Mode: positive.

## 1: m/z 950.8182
mz:295.241 int:2 <C22H31+>; mz:313.253 int:5 <C22H33O+>
mz:339.288 int:4 <C21H39O3+>; mz:577.516 int:6 <C37H69O4+>
mz:603.535 int:30 <C39H71O4+>; mz:651.534 int:46 <C43H71O4+>
mz:677.550 int:4 <C45H73O4+>; mz:933.791 int:24 <C61H105O6+ (NH3 lost)>
mz:950.816 int:100 <C61H108NO6+ precursor>
Result: Lipid: TG 58:7 (C61H104O6, [M+NH4]+). Elutes at 10.4 min.

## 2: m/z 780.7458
mz:481.460 int:28 <C31H61O3+>; mz:507.477 int:75 <C33H63O3+>
mz:509.493 int:70 <C33H65O3+>; mz:521.456 int:21
mz:535.509 int:100 <C35H67O3+>; mz:537.523 int:10 <C35H69O3+>
mz:549.490 int:6; mz:563.542 int:6 <C37H71O3+>
mz:577.529 int:4; mz:763.713 int:31 <C49H95O5+ (NH3 lost)>
mz:780.745 int:83 <C49H98NO5+ precursor>
Result: C49H98NO5+; most likely C49H94O5 as [M+NH4]+. No structure assigned. Class: Glycerolipids. Estimated probability 0.99. Elutes at 10.5 min.

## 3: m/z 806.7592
mz:507.480 int:10 <C33H63O3+>; mz:509.493 int:6 <C33H65O3+>
mz:521.461 int:4; mz:533.492 int:29 <C35H65O3+>
mz:535.510 int:100 <C35H67O3+>; mz:547.475 int:12
mz:549.492 int:5; mz:561.527 int:22 <C37H69O3+>
mz:563.543 int:6 <C37H71O3+>; mz:789.736 int:13 <C51H97O5+ (NH3 lost)>
mz:806.763 int:53 <C51H100NO5+ precursor>
Result: Ion formula probably C51H100NO5+. Elutes at 10.5 min.

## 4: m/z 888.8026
mz:551.502 int:3 <C35H67O4+>; mz:575.508 int:3
mz:577.519 int:5 <C37H69O4+>; mz:589.519 int:40 <C38H69O4+>
mz:591.540 int:4; mz:601.514 int:3
mz:603.534 int:20 <C39H71O4+>; mz:615.535 int:12 <C40H71O4+>
mz:617.550 int:2 <C40H73O4+>; mz:871.778 int:4 <C56H103O6+ (NH3 lost)>
mz:888.803 int:100 <C56H106NO6+ precursor>
Result: [M+NH4]+ of TG 53:3, C56H102O6 (rule-based lipid annotation). Sum composition; the individual chains are not resolved. Elutes at 10.5 min.

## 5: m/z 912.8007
mz:80.051 int:3; mz:269.229 int:1
mz:287.240 int:1; mz:313.275 int:2 <C19H37O3+>
mz:551.503 int:8 <C35H67O4+>; mz:565.536 int:7 <C40H69O+>
mz:565.571 int:3 <C41H73+>; mz:579.548 int:4 <C41H71O+>
mz:591.537 int:13; mz:611.496 int:4
mz:613.488 int:2; mz:625.525 int:8
mz:625.567 int:2; mz:627.522 int:3 <C40H69NO4+•>
mz:630.618 int:2 <C42H80NO2+>; mz:632.619 int:1
mz:639.533 int:2 <C42H71O4+>; mz:639.587 int:14
mz:653.571 int:2 <C40H77O6+>; mz:829.711 int:1 <C52H95NO6+•>
mz:830.726 int:7 <C52H96NO6+ (C6H10 lost)>; mz:830.754 int:3 <C53H100NO5+ (C5H6O lost)>
mz:855.735 int:3 <C54H97NO6+•>; mz:877.822 int:11
mz:877.868 int:3; mz:895.767 int:1
mz:895.808 int:8; mz:912.810 int:100 <C58H106NO6+ precursor>
Result: Formula only (level 4): ion C58H106NO6+; adduct uncertain. Elutes at 10.5 min.

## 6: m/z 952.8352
mz:295.242 int:1 <C22H31+>; mz:313.251 int:3 <C22H33O+>
mz:339.277 int:2; mz:341.306 int:1 <C21H41O3+>
mz:577.516 int:1 <C37H69O4+>; mz:579.536 int:7 <C37H71O4+>
mz:605.551 int:15 <C39H73O4+>; mz:625.517 int:1 <C41H69O4+>
mz:631.567 int:2 <C41H75O4+>; mz:651.536 int:15 <C43H71O4+>
mz:653.551 int:12 <C43H73O4+>; mz:679.566 int:5 <C45H75O4+>
mz:870.759 int:2 <C55H100NO6+ (C6H10 lost)>; mz:917.799 int:1 <C61H105O5+ (H2O + NH3 lost)>
mz:935.808 int:12 <C61H107O6+ (NH3 lost)>; mz:949.782 int:1
mz:952.834 int:100 <C61H110NO6+ precursor>
Result: [M+NH4]+ of TG 58:6, C61H106O6 (rule-based lipid annotation). Elutes at 10.6 min.

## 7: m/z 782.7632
mz:509.493 int:100 <C33H65O3+>; mz:523.476 int:23
mz:537.523 int:86 <C35H69O3+>; mz:765.734 int:13 <C49H97O5+ (NH3 lost)>
mz:782.758 int:46 <C49H100NO5+ precursor>
Result: C49H100NO5+; most likely C49H96O5 as [M+NH4]+. No structure assigned. Class: Glycerolipids. Estimated probability 0.99. Elutes at 10.7 min.

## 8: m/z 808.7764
mz:509.493 int:21 <C33H65O3+>; mz:535.509 int:100 <C35H67O3+>
mz:537.525 int:72 <C35H69O3+>; mz:549.489 int:24
mz:563.541 int:28 <C37H71O3+>; mz:791.750 int:18 <C51H99O5+ (NH3 lost)>
mz:808.776 int:38 <C51H102NO5+ precursor>
Result: C51H102NO5+; most likely C51H98O5 as [M+NH4]+. No structure assigned. Class: Glycerolipids. Estimated probability 1.00. Elutes at 10.7 min.

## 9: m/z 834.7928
mz:535.509 int:69 <C35H67O3+>; mz:537.525 int:45 <C35H69O3+>
mz:549.486 int:11 <C35H65O4+>; mz:551.505 int:6 <C35H67O4+>
mz:561.525 int:100 <C37H69O3+>; mz:563.541 int:82 <C37H71O3+>
mz:575.503 int:22; mz:577.520 int:6 <C37H69O4+>
mz:589.557 int:4 <C39H73O3+>; mz:817.766 int:23 <C53H101O5+ (NH3 lost)>
mz:834.792 int:86 <C53H104NO5+ precursor>
Result: C53H104NO5+; most likely C53H100O5 as [M+NH4]+. No structure assigned. Class: Glycerolipids. Estimated probability 0.98. Elutes at 10.8 min.

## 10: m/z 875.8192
mz:575.513 int:6 <C36H67N2O3+>; mz:576.505 int:8
mz:577.519 int:63 <C37H69O4+>; mz:602.526 int:4
mz:603.533 int:30 <C39H71O4+>; mz:604.547 int:4
mz:875.807 int:100 <C55H107N2O5+ precursor>
Result: Ion formula C55H107N2O5+; adduct and structure open. Another ion of the same compound would help confirm this. Estimated probability 0.96. Elutes at 10.8 min.

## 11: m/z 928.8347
mz:203.178 int:2 <C15H23+>; mz:269.226 int:2 <C20H29+>
mz:287.236 int:4 <C20H31O+>; mz:315.268 int:2 <C22H35O+>
mz:341.305 int:4 <C21H41O3+>; mz:579.536 int:9 <C37H71O4+>
mz:605.551 int:5 <C39H73O4+>; mz:607.566 int:26 <C39H75O4+>
mz:627.536 int:24 <C41H71O4+>; mz:629.548 int:2 <C41H73O4+>
mz:655.565 int:11 <C43H75O4+>; mz:911.808 int:11 <C59H107O6+ (NH3 lost)>
mz:928.834 int:100 <C59H110NO6+ precursor>
Result: [M+NH4]+ of TG 56:4, C59H106O6 (rule-based lipid annotation). Elutes at 10.8 min.

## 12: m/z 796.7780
mz:523.509 int:100 <C34H67O3+>; mz:537.523 int:46 <C35H69O3+>
mz:551.509 int:16; mz:779.750 int:13 <C50H99O5+ (NH3 lost)>
mz:796.771 int:45 <C50H102NO5+ precursor>
Result: C50H102NO5+; most likely C50H98O5 as [M+NH4]+. No structure assigned. Estimated probability 1.00. Elutes at 10.8 min.

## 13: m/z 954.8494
mz:287.237 int:1 <C20H31O+>; mz:313.253 int:1 <C22H33O+>
mz:315.271 int:1; mz:341.301 int:2
mz:579.533 int:3 <C37H71O4+>; mz:605.551 int:4 <C39H73O4+>
mz:607.567 int:7 <C39H75O4+>; mz:625.522 int:2 <C41H69O4+>
mz:627.535 int:1 <C41H71O4+>; mz:633.581 int:8 <C41H77O4+>
mz:653.549 int:18 <C43H73O4+>; mz:655.563 int:5 <C43H75O4+>
mz:681.582 int:4 <C45H77O4+>; mz:872.778 int:3 <C56H104O6+•>
mz:937.821 int:12 <C61H109O6+ (NH3 lost)>; mz:954.849 int:100 <C61H112NO6+ precursor>
Result: triacylglycerol; TG 58:5; C61H108O6; [M+NH4]+. Elutes at 10.8 min.

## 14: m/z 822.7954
mz:523.507 int:48 <C34H67O3+>; mz:537.521 int:13 <C35H69O3+>
mz:549.521 int:100 <C36H69O3+>; mz:551.503 int:23 <C35H67O4+>
mz:563.534 int:32; mz:577.516 int:18
mz:805.764 int:16 <C52H101O5+ (NH3 lost)>
Result: Ion formula probably C52H104NO5+. Elutes at 10.8 min.

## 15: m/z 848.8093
mz:549.522 int:100 <C36H69O3+>; mz:551.528 int:5
mz:563.538 int:30 <C37H71O3+>; mz:575.534 int:59
mz:577.522 int:30 <C37H69O4+>; mz:589.546 int:16 <C38H71NO3+•>
mz:603.538 int:8; mz:831.777 int:19 <C54H103O5+ (NH3 lost)>
Result: C54H106NO5+; most likely C54H102O5 as [M+NH4]+. No structure assigned. Class: Glycerolipids. Estimated probability 0.97. Elutes at 10.8 min.

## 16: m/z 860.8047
mz:537.526 int:5 <C35H69O3+>; mz:563.537 int:6 <C37H71O3+>
mz:575.503 int:10 <C37H67O4+>; mz:577.518 int:20 <C37H69O4+>
mz:603.532 int:100 <C39H71O4+>; mz:860.807 int:81 <C55H106NO5+ precursor>
Result: C55H106NO5+; most likely C55H102O5 as [M+NH4]+. No structure assigned. Class: Glycerolipids. Estimated probability 0.94. Elutes at 10.9 min.

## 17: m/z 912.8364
mz:287.233 int:1; mz:313.257 int:1
mz:537.523 int:4 <C35H69O3+>; mz:563.535 int:4
mz:565.556 int:20 <C37H73O3+>; mz:591.570 int:17 <C39H75O3+>
mz:611.541 int:5 <C41H71O3+>; mz:613.556 int:5 <C41H73O3+>
mz:625.525 int:3; mz:627.534 int:3 <C41H71O4+>
mz:629.547 int:1 <C41H73O4+>; mz:639.568 int:9 <C43H75O3+>
mz:653.551 int:4; mz:655.565 int:14 <C43H75O4+>
mz:895.813 int:18 <C59H107O5+ (NH3 lost)>; mz:912.825 int:100
Result: C59H110NO5+; most likely C59H106O5 as [M+NH4]+. No structure assigned. Estimated probability 0.99. Elutes at 10.9 min.

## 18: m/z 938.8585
mz:341.286 int:4 <C24H37O+>; mz:563.537 int:36 <C37H71O3+>
mz:565.552 int:11 <C37H73O3+>; mz:589.563 int:6
mz:591.569 int:100 <C39H75O3+>; mz:611.542 int:6 <C41H71O3+>
mz:617.587 int:30 <C41H77O3+>; mz:637.554 int:9 <C43H73O3+>
mz:639.566 int:61; mz:651.534 int:16
mz:653.550 int:7 <C43H73O4+>; mz:655.566 int:8 <C43H75O4+>
mz:665.586 int:13 <C45H77O3+>; mz:679.562 int:12
mz:681.580 int:24 <C45H77O4+>; mz:856.749 int:4
mz:921.826 int:88 <C61H109O5+ (NH3 lost)>
Result: C61H112NO5+; most likely C61H108O5 as [M+NH4]+. No structure assigned. Class: Glycerolipids. Estimated probability 0.99. Elutes at 10.9 min.

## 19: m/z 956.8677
mz:315.269 int:2 <C22H35O+>; mz:341.305 int:1 <C21H41O3+>
mz:579.530 int:5; mz:605.549 int:1 <C39H73O4+>
mz:607.566 int:11 <C39H75O4+>; mz:627.536 int:1 <C41H71O4+>
mz:655.564 int:23 <C43H75O4+>; mz:657.580 int:2 <C43H77O4+>
mz:683.598 int:6 <C45H79O4+>; mz:939.840 int:12 <C61H111O6+ (NH3 lost)>
mz:956.863 int:100 <C61H114NO6+ precursor>
Result: triacylglycerol; TG 58:4; C61H110O6; [M+NH4]+. Elutes at 11.0 min.

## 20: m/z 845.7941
mz:563.541 int:100 <C37H71O3+>; mz:577.524 int:8
mz:589.558 int:37 <C39H73O3+>; mz:603.536 int:11 <C39H71O4+>
mz:845.796 int:90 <C55H105O5+ precursor>
Result: Ion formula probably C55H105O5+. Elutes at 11.0 min.

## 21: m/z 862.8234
mz:563.538 int:100 <C37H71O3+>; mz:577.519 int:15 <C37H69O4+>
mz:589.554 int:56 <C39H73O3+>; mz:603.535 int:21
mz:845.796 int:19 <C55H105O5+ (NH3 lost)>; mz:862.822 int:27 <C55H108NO5+ precursor>
Result: Ion formula probably C55H108NO5+. Elutes at 11.0 min.

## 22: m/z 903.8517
mz:59.062 int:4; mz:603.533 int:11 <C39H71O4+>
mz:604.538 int:23 <C39H72O4+•>; mz:605.548 int:1 <C39H73O4+>
mz:886.786 int:1; mz:903.839 int:100 <C57H111N2O5+ precursor>
Result: Ion formula C57H111N2O5+; adduct and structure open. Another ion of the same compound would help confirm this. Estimated probability 0.95. Elutes at 11.0 min.

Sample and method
This injection: run type: pooled QC; method: QTOF positive mode
Project: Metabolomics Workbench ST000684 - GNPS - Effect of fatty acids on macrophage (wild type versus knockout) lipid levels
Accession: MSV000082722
